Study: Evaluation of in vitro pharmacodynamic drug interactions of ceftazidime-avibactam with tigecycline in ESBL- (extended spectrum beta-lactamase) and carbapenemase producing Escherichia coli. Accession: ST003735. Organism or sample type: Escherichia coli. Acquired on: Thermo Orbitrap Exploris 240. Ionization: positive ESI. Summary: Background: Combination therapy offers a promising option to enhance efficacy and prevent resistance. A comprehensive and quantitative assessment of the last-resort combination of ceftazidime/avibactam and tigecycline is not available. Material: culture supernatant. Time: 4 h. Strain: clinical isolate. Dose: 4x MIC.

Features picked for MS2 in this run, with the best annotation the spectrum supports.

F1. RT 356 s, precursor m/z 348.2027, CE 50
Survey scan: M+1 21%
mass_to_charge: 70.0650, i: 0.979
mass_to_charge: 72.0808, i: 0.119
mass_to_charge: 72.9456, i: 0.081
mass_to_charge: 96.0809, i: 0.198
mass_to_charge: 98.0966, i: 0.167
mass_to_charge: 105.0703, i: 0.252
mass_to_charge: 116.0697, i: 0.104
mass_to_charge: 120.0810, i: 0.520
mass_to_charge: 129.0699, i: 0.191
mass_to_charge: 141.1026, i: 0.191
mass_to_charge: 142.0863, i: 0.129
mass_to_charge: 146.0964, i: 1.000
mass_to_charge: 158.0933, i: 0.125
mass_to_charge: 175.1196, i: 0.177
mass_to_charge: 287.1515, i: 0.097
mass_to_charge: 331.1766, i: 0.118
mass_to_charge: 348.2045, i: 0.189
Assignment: Ion formula C17H26N5O3+; adduct and structure open.
Peaks: m/z 348.2045 C17H26N5O3+ (precursor) | m/z 331.1766 C17H23N4O3+ (loss of NH3) | m/z 175.1196 C6H15N4O2+ | m/z 146.0964 C10H12N+ | m/z 142.0863 C7H12NO2+ | m/z 141.1026 C7H13N2O+ | m/z 129.0699 C10H9+ | m/z 120.0810 C8H10N+ | m/z 116.0697 C5H10NO2+ | m/z 105.0703 C8H9+ | m/z 98.0966 C6H12N+ | m/z 96.0809 C6H10N+ | m/z 72.0808 C4H10N+ | m/z 70.0650 C4H8N+

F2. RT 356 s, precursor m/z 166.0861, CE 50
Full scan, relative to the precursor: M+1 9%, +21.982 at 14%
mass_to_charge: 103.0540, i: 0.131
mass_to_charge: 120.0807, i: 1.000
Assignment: Putatively Phenylalanine (C9H11NO2, [M+H]+): NC(Cc1ccccc1)C(=O)O.
Peaks: m/z 120.0807 C8H10N+ (loss of CH2O2) | m/z 103.0540 C8H7+ (loss of CH5NO2)

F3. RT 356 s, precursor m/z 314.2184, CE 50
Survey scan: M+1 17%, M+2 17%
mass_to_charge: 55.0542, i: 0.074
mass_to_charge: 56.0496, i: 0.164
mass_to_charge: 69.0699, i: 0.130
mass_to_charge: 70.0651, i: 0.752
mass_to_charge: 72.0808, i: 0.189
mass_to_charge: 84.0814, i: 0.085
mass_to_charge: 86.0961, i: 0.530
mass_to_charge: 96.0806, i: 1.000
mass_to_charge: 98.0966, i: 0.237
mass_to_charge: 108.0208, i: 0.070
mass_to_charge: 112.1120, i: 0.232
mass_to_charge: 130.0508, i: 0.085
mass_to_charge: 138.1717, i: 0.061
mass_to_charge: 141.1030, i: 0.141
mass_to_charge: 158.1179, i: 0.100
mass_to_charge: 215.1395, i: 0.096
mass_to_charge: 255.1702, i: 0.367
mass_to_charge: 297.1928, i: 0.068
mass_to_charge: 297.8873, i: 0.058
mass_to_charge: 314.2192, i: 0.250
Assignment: Likely formula C14H27N5O3 ([M+H]+, ion C14H28N5O3+).
Peaks: m/z 314.2192 C14H28N5O3+ (precursor) | m/z 297.1928 C14H25N4O3+ (loss of NH3) | m/z 255.1702 C13H23N2O3+ (loss of CH5N3) | m/z 215.1395 C10H19N2O3+ (loss of C4H9N3) | m/z 158.1179 C8H16NO2+ | m/z 141.1030 C7H13N2O+ | m/z 112.1120 C7H14N+ | m/z 98.0966 C6H12N+ | m/z 96.0806 C6H10N+ | m/z 86.0961 C5H12N+ | m/z 84.0814 C5H10N+ | m/z 72.0808 C4H10N+ | m/z 70.0651 C4H8N+ | m/z 69.0699 C5H9+ | m/z 56.0496 C3H6N+ | m/z 55.0542 C4H7+

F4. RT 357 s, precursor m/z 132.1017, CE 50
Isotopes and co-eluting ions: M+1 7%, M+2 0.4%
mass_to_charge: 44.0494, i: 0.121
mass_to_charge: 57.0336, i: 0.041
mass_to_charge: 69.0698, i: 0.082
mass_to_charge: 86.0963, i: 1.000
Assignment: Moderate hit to Leucine, CC(C)CC(N)C(=O)O; C6H13NO2 as [M+H]+. The formula is firmer than the structure. The isomer Norleucine (CCCCC(N)C(=O)O) fits about as well.
Peaks: m/z 86.0963 C5H12N+ (loss of CH2O2) | m/z 69.0698 C5H9+ (loss of CH5NO2) | m/z 44.0494 C2H6N+ (loss of C4H8O2)

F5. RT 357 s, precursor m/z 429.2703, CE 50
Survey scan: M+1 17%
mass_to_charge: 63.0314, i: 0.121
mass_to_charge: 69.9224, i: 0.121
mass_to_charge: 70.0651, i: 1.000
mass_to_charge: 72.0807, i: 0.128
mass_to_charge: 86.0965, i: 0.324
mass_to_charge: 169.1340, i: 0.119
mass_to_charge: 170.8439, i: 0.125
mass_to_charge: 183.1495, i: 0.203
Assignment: Likely formula C20H36N4O6 ([M+H]+, ion C20H37N4O6+).
Peaks: m/z 183.1495 C10H19N2O+ | m/z 169.1340 C9H17N2O+ | m/z 86.0965 C5H12N+ | m/z 72.0807 C4H10N+ | m/z 70.0651 C4H8N+
Structure candidates for C20H36N4O6 [M+H]+, most likely first: CCC(C)C(NC(=O)C1CCCN1C(=O)C(N)C(C)C)C(=O)NC(C(=O)O)C(C)O (in silico): 0.08 | CC(C)CC(NC(=O)C1CCCN1C(=O)C(N)C(C)C)C(=O)NC(C(=O)O)C(C)O (in silico): 0.04 | other: 0.88

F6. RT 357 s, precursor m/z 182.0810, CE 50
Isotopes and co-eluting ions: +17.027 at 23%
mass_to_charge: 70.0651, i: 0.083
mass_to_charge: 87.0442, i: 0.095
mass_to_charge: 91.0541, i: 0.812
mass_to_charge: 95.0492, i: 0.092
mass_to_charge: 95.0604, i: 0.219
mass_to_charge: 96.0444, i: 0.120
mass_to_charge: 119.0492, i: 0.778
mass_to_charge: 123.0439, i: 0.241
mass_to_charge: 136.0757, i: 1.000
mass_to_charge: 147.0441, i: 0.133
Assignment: Neutral formula C9H11NO3 ([M+H]+); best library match Tyrosine, SMILES NC(Cc1ccc(O)cc1)C(=O)O. Could also be 3-Hydroxyphenylalanine (NC(Cc1cccc(O)c1)C(=O)O).
Peaks: m/z 147.0441 C9H7O2+ (loss of H2O + NH3) | m/z 136.0757 C8H10NO+ (loss of CH2O2) | m/z 123.0439 C7H7O2+ (loss of C2H5NO) | m/z 119.0492 C8H7O+ (loss of CH5NO2) | m/z 95.0492 C6H7O+ (loss of C3H5NO2) | m/z 91.0541 C7H7+ (loss of C2H5NO3)

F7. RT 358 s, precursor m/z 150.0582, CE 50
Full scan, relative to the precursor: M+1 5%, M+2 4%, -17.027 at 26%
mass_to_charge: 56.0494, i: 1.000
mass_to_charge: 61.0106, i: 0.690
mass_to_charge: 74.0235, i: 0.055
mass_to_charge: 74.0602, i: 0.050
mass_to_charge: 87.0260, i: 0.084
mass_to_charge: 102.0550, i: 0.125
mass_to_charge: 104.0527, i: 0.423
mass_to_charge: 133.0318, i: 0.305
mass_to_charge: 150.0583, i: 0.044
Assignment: C5H11NO2S, seen as [M+H]+. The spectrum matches Methionine, CSCCC(N)C(=O)O (MSI level 2).
Peaks: m/z 150.0583 C5H12NO2S+ (precursor) | m/z 133.0318 C5H9O2S+ (loss of NH3) | m/z 104.0527 C4H10NS+ (loss of CH2O2) | m/z 102.0550 C4H8NO2+ (loss of CH4S) | m/z 87.0260 C4H7S+ (loss of CH5NO2) | m/z 74.0602 C3H8NO+ (loss of C2H4OS) | m/z 74.0235 C2H4NO2+ (loss of C3H8S) | m/z 61.0106 C2H5S+ (loss of C3H7NO2) | m/z 56.0494 C3H6N+ (loss of C2H6O2S)

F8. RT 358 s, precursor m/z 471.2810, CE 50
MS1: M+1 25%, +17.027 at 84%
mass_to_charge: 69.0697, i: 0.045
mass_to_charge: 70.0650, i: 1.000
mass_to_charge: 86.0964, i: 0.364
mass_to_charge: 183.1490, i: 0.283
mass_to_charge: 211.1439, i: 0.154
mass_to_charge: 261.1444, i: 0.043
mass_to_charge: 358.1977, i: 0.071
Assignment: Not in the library, but it fragments like diprotin A (CCC(C)C(N)C(=O)N1CCCC1C(=O)NC(C(=O)O)C(C)CC) offset by +129.0426 = +C5H7NO3. (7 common, 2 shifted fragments) That gives C22H38N4O7 ([M+H]+). Treat the relationship as a lead only.
Peaks: m/z 358.1977 C16H28N3O6+ | m/z 261.1444 C11H21N2O5+ | m/z 211.1439 C11H19N2O2+ | m/z 183.1490 C10H19N2O+ | m/z 86.0964 C5H12N+ | m/z 70.0650 C4H8N+ | m/z 69.0697 C5H9+

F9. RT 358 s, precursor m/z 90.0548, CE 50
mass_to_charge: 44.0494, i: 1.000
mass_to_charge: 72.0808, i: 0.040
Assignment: Ion formula C3H8NO2+; adduct and structure open. Possibly formed in the source.
Peaks: m/z 44.0494 C2H6N+ (loss of CH2O2)

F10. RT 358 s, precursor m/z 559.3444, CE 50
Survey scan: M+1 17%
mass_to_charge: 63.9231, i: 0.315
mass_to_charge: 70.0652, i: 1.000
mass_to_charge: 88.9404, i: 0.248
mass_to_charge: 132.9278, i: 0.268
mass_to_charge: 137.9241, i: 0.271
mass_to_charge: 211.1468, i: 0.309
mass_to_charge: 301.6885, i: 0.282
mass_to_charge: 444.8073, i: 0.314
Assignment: Not annotated.

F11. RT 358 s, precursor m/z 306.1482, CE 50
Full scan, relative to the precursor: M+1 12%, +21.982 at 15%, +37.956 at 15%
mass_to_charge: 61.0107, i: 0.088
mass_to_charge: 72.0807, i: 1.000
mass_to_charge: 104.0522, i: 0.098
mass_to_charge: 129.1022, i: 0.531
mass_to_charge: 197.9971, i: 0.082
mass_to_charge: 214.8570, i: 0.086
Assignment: Likely formula C12H23N3O4S ([M+H]+, ion C12H24N3O4S+).
Peaks: m/z 129.1022 C6H13N2O+ | m/z 104.0522 C4H10NS+ | m/z 72.0807 C4H10N+ | m/z 61.0107 C2H5S+

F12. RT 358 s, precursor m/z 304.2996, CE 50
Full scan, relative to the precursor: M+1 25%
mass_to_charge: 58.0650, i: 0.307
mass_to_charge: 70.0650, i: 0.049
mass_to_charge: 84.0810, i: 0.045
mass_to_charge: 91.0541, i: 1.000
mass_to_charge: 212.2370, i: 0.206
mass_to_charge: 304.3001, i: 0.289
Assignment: Ion formula C21H38N+; adduct and structure open. Class: Benzene and substituted derivatives.
Peaks: m/z 304.3001 C21H38N+ (precursor) | m/z 212.2370 C14H30N+ (loss of C7H8) | m/z 91.0541 C7H7+ | m/z 84.0810 C5H10N+ | m/z 70.0650 C4H8N+ | m/z 58.0650 C3H8N+
